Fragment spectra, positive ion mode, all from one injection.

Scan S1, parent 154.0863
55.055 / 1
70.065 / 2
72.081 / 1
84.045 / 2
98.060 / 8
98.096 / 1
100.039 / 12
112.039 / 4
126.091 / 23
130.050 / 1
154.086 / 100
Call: Main product ions: 126.091 C7H12NO+, 112.039 C5H6NO2+, 100.039 C4H6NO2+, 98.060 C5H8NO+. Ion formula C8H12NO2+; adduct and structure open. Elutes at 62 s.

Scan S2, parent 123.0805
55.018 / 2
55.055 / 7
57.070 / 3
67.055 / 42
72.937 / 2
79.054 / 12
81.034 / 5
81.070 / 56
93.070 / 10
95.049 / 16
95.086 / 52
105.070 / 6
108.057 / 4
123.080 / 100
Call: Assigned ions: 95.086 C7H11+, 95.049 C6H7O+, 81.070 C6H9+, 67.055 C5H7+. Ion formula C8H11O+; adduct and structure open. Elutes at 65 s.

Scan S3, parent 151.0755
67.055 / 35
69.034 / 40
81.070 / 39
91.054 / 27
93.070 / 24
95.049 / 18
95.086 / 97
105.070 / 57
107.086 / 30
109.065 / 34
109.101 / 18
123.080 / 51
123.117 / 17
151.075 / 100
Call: Ion formula C9H11O2+; adduct and structure open. Elutes at 65 s.

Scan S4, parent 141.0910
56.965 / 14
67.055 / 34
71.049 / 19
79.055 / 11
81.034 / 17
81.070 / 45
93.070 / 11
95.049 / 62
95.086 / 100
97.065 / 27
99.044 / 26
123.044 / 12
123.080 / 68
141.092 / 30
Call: Ion formula C8H13O2+; adduct and structure open. Elutes at 67 s.

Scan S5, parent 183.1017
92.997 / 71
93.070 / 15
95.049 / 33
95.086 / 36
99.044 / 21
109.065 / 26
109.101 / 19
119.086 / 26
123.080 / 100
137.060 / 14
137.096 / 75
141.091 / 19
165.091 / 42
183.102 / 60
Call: Fragments: 165.091 C10H13O2+, 137.096 C9H13O+, 123.080 C8H11O+, 95.086 C7H11+. Ion formula C10H15O3+; adduct and structure open. Elutes at 68 s.

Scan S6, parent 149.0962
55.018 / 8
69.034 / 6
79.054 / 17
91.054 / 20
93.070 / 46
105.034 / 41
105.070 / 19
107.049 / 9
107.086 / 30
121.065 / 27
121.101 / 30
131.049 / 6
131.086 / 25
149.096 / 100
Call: Ion formula C10H13O+; adduct and structure open. Elutes at 70 s.

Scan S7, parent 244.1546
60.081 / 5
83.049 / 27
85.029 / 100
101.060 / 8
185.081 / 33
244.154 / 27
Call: Fragments: 185.081 C9H13O4+, 85.029 C4H5O2+. CAR 5:1, C12H22NO4, [M]+ (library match). The chain is known only by its carbons and double bonds. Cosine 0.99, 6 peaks. Elutes at 70 s.

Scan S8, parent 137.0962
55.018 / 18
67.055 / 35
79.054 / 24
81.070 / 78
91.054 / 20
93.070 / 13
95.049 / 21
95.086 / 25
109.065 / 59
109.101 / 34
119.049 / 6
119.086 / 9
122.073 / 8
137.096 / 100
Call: Assigned ions: 109.065 C7H9O+, 81.070 C6H9+. Ion formula C9H13O+; adduct and structure open. Co-elutes with S5, which gives this ion as a fragment: possibly formed in the source. Elutes at 72 s.

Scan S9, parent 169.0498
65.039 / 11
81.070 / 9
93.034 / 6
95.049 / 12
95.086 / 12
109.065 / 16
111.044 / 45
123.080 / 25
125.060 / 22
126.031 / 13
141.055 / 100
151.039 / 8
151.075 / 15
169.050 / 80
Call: C8H9O4+; most likely C8H8O4 as [M+H]+. No structure assigned. Elutes at 74 s.
Ranked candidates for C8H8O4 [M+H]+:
- 2,6-Dimethoxyquinone, COC1=CC(=O)C=C(OC)C1=O, p=0.18
- 2,5-Dimethoxy-1,4-benzoquinone, COC1=CC(=O)C(OC)=CC1=O, p=0.14
- 4,5-dimethoxycyclohexa-3,5-diene-1,2-dione, COC1=CC(=O)C(=O)C=C1OC, p=0.05
- 3,5-dimethoxycyclohexa-3,5-diene-1,2-dione, COC1=CC(=O)C(=O)C(OC)=C1, p=0.04
- none of these, p=0.59

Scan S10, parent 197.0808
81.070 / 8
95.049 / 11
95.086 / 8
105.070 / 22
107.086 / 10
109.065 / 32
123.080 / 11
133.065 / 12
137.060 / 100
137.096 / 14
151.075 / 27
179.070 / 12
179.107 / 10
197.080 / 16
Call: C10H13O4+; most likely C10H12O4 as [M+H]+. No structure assigned. Elutes at 75 s.

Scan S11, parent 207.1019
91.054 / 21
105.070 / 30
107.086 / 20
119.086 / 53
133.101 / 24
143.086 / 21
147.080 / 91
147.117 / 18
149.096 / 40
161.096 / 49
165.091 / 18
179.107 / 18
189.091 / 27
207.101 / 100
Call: Ion formula C12H15O3+; adduct and structure open. Elutes at 76 s.

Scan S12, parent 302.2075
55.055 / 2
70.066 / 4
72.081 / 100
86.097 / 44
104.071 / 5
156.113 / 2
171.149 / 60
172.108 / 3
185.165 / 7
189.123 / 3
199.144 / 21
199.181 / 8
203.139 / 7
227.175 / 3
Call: Fragment formulas: 199.181 C11H23N2O+, 199.144 C10H19N2O2+, 185.165 C10H21N2O+, 171.149 C9H19N2O+, 86.097 C5H12N+, 72.081 C4H10N+. C14H28N3O4+; most likely C14H27N3O4 as [M+H]+. No structure assigned. Elutes at 77 s.

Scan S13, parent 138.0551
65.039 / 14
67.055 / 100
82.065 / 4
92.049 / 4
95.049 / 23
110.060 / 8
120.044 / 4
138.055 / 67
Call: Fragment formulas: 110.060 C6H8NO+, 95.049 C6H7O+, 92.049 C6H6N+, 67.055 C5H7+, 65.039 C5H5+. Ion formula C7H8NO2+; adduct and structure open. Elutes at 78 s.

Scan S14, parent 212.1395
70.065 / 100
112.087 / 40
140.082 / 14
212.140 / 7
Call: Fragments: 140.082 C6H10N3O+, 112.087 C5H10N3+, 70.065 C4H8N+. Ion formula C10H18N3O2+; adduct and structure open. Elutes at 80 s.

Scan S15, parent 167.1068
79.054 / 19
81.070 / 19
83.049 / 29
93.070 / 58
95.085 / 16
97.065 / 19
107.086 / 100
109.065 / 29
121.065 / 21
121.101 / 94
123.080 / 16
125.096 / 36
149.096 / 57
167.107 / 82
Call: Ion formula C10H15O2+; adduct and structure open. Elutes at 82 s.

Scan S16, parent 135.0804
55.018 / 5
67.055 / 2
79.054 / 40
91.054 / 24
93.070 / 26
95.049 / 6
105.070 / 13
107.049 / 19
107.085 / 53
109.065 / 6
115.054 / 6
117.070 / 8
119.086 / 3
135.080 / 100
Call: Ion formula C9H11O+; adduct and structure open. Elutes at 84 s.

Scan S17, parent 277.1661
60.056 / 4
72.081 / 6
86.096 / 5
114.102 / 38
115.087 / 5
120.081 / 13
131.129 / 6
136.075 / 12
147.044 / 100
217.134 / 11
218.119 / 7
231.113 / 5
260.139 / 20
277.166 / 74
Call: Fragment formulas: 260.139 C14H18N3O2+, 217.134 C13H17N2O+, 147.044 C9H7O2+, 114.102 C5H12N3+. Tentative: Coumaroyl agmatine (C14H20N4O2, [M+H]+), NC(N)=NCCCCNC(=O)C=Cc1ccc(O)cc1, or a close isomer. Class: Cinnamic acids and derivatives. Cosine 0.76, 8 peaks. Elutes at 85 s.

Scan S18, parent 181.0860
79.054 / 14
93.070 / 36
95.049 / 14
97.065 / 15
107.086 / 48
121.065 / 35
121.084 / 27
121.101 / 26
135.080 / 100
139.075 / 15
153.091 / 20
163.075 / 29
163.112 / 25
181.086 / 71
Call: Assigned ions: 135.080 C9H11O+, 107.086 C8H11+, 93.070 C7H9+. Ion formula C10H13O3+; adduct and structure open. Possibly formed in the source. Elutes at 86 s.

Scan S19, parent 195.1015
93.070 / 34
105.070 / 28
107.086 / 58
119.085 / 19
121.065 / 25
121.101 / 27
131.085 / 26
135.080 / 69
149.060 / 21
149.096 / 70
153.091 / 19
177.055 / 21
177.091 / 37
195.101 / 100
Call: Ion formula C11H15O3+; adduct and structure open. Elutes at 87 s.

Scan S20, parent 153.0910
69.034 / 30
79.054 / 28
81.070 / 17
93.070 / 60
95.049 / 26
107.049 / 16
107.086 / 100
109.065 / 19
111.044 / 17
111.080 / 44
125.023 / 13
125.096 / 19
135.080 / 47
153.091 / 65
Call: Ion formula C9H13O2+; adduct and structure open. Elutes at 88 s.

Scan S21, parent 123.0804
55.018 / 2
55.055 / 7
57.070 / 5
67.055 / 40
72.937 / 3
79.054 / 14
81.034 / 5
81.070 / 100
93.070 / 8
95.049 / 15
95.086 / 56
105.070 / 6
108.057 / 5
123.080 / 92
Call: Ion formula C8H11O+; adduct and structure open. Likely class: Phenols. Elutes at 89 s.

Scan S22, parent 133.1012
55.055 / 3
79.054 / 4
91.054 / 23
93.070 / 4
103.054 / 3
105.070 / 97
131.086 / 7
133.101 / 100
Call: Ion formula C10H13+; adduct and structure open. Elutes at 91 s.

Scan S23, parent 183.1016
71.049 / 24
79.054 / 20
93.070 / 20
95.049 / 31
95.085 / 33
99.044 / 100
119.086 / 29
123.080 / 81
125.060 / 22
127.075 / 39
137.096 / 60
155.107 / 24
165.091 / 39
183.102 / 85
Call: Assigned ions: 123.080 C8H11O+, 99.044 C5H7O2+. Ion formula C10H15O3+; adduct and structure open. Elutes at 92 s.

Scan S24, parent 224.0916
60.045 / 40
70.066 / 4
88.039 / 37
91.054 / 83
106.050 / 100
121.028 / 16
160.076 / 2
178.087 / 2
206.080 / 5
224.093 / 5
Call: C11H14NO4+; most likely C11H13NO4 as [M+H]+. No structure assigned. Likely class: Carboxylic acids and derivatives. Elutes at 92 s.
Ranked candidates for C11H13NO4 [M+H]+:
- phenylacetylserine, O=C(Cc1ccccc1)NC(CO)C(=O)O, p=0.22
- none of these, p=0.78

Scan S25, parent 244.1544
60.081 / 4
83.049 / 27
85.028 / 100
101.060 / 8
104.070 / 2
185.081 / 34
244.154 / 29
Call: [M]+ of CAR 5:1, C12H22NO4; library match, given at the level the spectrum supports. The chain is known only by its carbons and double bonds. (acylcarnitine). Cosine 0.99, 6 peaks. Elutes at 93 s.

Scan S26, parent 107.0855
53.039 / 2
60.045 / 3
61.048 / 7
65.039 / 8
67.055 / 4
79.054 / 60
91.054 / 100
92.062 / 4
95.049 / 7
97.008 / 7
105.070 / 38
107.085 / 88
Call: Fragments: 91.054 C7H7+, 79.054 C6H7+, 67.055 C5H7+, 65.039 C5H5+. Ion formula C8H11+; adduct and structure open. Elutes at 94 s.

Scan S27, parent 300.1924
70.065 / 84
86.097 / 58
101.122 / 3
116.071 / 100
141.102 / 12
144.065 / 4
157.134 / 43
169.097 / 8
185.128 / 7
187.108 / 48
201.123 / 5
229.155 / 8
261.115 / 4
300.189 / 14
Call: Peaks explained: 187.108 C8H15N2O3+, 116.071 C5H10NO2+, 86.097 C5H12N+, 70.065 C4H8N+. C14H26N3O4+; most likely C14H25N3O4 as [M+H]+. No structure assigned. Elutes at 97 s.

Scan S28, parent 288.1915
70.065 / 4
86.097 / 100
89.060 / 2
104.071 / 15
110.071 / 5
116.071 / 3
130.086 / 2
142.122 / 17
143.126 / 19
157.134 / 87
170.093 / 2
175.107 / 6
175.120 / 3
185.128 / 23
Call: C13H26N3O4+; most likely C13H25N3O4 as [M+H]+. No structure assigned. Likely class: Polypeptides. Elutes at 98 s.

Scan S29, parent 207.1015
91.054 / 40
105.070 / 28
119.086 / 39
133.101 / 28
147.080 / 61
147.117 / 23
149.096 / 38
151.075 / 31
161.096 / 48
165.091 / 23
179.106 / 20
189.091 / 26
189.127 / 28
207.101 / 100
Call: Ion formula C12H15O3+; adduct and structure open. Elutes at 98 s.

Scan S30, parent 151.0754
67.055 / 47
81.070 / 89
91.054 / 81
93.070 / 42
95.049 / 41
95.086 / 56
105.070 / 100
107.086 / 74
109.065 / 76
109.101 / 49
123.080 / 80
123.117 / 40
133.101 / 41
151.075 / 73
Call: Ion formula C9H11O2+; adduct and structure open. May be an in-source fragment of S29. Elutes at 99 s.

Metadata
Source given for the study: environmental samples
Mass spectrometer: Q Exactive
Study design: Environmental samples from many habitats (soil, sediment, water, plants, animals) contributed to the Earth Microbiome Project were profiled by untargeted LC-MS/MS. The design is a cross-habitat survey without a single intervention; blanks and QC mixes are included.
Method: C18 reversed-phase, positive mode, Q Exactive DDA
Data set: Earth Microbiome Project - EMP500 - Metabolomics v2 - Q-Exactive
